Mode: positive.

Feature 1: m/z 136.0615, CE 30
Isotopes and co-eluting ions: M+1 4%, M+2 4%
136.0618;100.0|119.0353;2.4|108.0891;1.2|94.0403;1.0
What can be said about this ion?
Composition C5H6N5+; not identified further. Estimated probability 1.00. tR 42 s.
Peaks: m/z 94.0403 C4H4N3+ (CH2N2 lost); m/z 119.0353 C5H3N4+ (NH3 lost); m/z 136.0618 precursor

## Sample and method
Source: Mus musculus
Mass spectrometer: Thermo Q Exactive HF-X Orbitrap
Extract: acetonitrile/methanol/water 4/4/2
Genotype: wild type
Treatment: fed (control)
Material: Liver
Method: HILIC positive mode
Run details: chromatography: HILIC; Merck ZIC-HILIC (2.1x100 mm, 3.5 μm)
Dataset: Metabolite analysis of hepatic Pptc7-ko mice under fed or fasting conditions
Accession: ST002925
